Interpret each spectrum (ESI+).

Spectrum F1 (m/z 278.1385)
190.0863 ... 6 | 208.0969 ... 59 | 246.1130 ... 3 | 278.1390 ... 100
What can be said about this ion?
Likely formula C15H19NO4 ([M+H]+, ion C15H20NO4+). (p = 0.90). Elutes at 0.6 min.
Chance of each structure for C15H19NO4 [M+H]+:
CCC(=O)c1cc2c(cc1NC(=O)C(C)C)OCCO2 (0.11)
N-[3-acetyl-4-(oxiran-2-ylmethoxy)phenyl]butanamide, CCCC(=O)Nc1ccc(OCC2CO2)c(C(C)=O)c1 (0.04)
CC=C1C2=CCCN3C(=O)OC(C1OC(=O)CCC)C23 (0.04)
something else (0.81)
Peak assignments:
m/z 190.0863 C11H12NO2+ (loss of C4H8O2)
m/z 208.0969 C11H14NO3+ (loss of C4H6O)
m/z 246.1130 C14H16NO3+ (loss of CH4O)
m/z 278.1390 C15H20NO4+ precursor

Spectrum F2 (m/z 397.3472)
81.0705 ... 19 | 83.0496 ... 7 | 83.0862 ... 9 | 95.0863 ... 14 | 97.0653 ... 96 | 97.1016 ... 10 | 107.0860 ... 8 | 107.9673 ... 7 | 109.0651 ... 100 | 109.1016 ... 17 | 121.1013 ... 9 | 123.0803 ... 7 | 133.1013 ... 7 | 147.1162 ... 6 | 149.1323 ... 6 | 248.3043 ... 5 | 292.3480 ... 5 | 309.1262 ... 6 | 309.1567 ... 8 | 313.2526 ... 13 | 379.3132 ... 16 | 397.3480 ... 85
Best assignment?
Likely formula C28H44O ([M+H]+, ion C28H45O+). Likely class: Steroids and steroid derivatives. (p = 0.95). Elutes at 11.5 min.
Chance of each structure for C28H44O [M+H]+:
Ergosta-4,24(28)-dien-3-one, C=C(CCC(C)C1CCC2C3CCC4=CC(=O)CCC4(C)C3CCC12C)C(C)C (0.30)
CCC(C=CCC1CCC2C3CCC4=CC(=O)CCC4(C)C3CCC12C)C(C)C (0.04)
something else (0.66)
Peak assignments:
m/z 81.0705 C6H9+
m/z 83.0496 C5H7O+
m/z 83.0862 C6H11+
m/z 95.0863 C7H11+
m/z 97.0653 C6H9O+
m/z 97.1016 C7H13+
m/z 107.0860 C8H11+
m/z 109.0651 C7H9O+
m/z 109.1016 C8H13+
m/z 121.1013 C9H13+
m/z 123.0803 C8H11O+
m/z 133.1013 C10H13+
m/z 149.1323 C11H17+
m/z 313.2526 C22H33O+ (loss of C6H12)
m/z 397.3480 C28H45O+ precursor

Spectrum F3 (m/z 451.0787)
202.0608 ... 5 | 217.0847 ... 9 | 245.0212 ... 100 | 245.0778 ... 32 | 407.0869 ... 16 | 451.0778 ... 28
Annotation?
Composition C22H20KO8+; not identified further. This ion alone may not settle the call. (p = 0.93). Elutes at 0.8 min.
Peak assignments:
m/z 245.0212 C11H10KO4+
m/z 451.0778 C22H20KO8+ precursor

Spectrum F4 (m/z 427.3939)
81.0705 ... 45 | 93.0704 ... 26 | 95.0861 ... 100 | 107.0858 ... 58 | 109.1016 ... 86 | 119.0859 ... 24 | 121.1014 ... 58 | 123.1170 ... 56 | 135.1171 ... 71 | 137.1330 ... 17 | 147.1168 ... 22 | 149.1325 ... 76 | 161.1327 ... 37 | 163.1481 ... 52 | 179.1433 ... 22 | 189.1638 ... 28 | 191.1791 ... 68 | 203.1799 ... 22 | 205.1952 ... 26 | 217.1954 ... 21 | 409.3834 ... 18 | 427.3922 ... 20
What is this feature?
Likely formula C30H50O ([M+H]+, ion C30H51O+). Likely class: Prenol lipids. (p = 0.94). Elutes at 8.7 min.
Chance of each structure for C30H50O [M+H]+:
Friedelin, CC1C(=O)CCC2C1(C)CCC1C2(C)CCC2(C)C3CC(C)(C)CCC3(C)CCC12C (0.48)
Germanicol, CC1(C)C=C2C3CCC4C5(C)CCC(O)C(C)(C)C5CCC4(C)C3(C)CCC2(C)CC1 (0.08)
CC1C(=O)CCC2C1(C)CCC1(C)C3(C)CCC4(C)CCC(C)(C)CC4C3CCC21C (0.05)
CC1CC(C)(C)CC2C1CCC1(C)C3CCC4(C)C(C)C(=O)CCC4C3(C)CCC21C (0.03)
something else (0.36)
Peak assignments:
m/z 81.0705 C6H9+
m/z 93.0704 C7H9+
m/z 95.0861 C7H11+
m/z 107.0858 C8H11+
m/z 109.1016 C8H13+
m/z 119.0859 C9H11+
m/z 121.1014 C9H13+
m/z 123.1170 C9H15+
m/z 135.1171 C10H15+
m/z 137.1330 C10H17+
m/z 147.1168 C11H15+
m/z 149.1325 C11H17+
m/z 161.1327 C12H17+
m/z 163.1481 C12H19+
m/z 179.1433 C12H19O+
m/z 189.1638 C14H21+
m/z 191.1791 C14H23+
m/z 203.1799 C15H23+
m/z 205.1952 C15H25+
m/z 217.1954 C16H25+
m/z 409.3834 C30H49+ (loss of H2O)
m/z 427.3922 C30H51O+ precursor

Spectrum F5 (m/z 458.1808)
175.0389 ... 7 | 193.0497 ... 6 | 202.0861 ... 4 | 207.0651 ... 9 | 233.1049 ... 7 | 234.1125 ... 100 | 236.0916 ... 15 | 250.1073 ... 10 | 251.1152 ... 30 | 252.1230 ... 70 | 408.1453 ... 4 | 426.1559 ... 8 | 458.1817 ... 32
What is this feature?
Level 4: C24H27NO8 | [M+H]+. Elutes at 0.6 min.
Peak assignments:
m/z 175.0389 C10H7O3+
m/z 193.0497 C10H9O4+
m/z 202.0861 C12H12NO2+
m/z 207.0651 C11H11O4+
m/z 234.1125 C13H16NO3+
m/z 236.0916 C12H14NO4+
m/z 250.1073 C13H16NO4+
m/z 251.1152 C13H17NO4+•
m/z 252.1230 C13H18NO4+
m/z 408.1453 C23H22NO6+ (loss of CH6O2)
m/z 426.1559 C23H24NO7+ (loss of CH4O)
m/z 458.1817 C24H28NO8+ precursor

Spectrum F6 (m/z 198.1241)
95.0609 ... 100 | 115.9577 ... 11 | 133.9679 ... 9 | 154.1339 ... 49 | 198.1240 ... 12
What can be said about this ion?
Composition C9H16N3O2+; not identified further. (p = 0.98). Elutes at 1.2 min.
Chance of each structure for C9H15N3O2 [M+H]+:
Hercynine, C[N+](C)(C)C(Cc1cnc[nH]1)C(=O)[O-] (0.36)
CC(CC(=O)O)NCCc1c[nH]cn1 (0.03)
something else (0.61)
Peak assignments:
m/z 95.0609 C5H7N2+
m/z 154.1339 C8H16N3+ (loss of CO2)
m/z 198.1240 C9H16N3O2+ precursor

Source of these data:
Organism or sample type: Stachytarpheta cayennensis
MS platform: Q Exactive
Latitude and longitude as deposited: 21.62 N, 158.02 W
Method: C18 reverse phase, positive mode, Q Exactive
Extract: methanol-water (4:1)
Material: plant
Data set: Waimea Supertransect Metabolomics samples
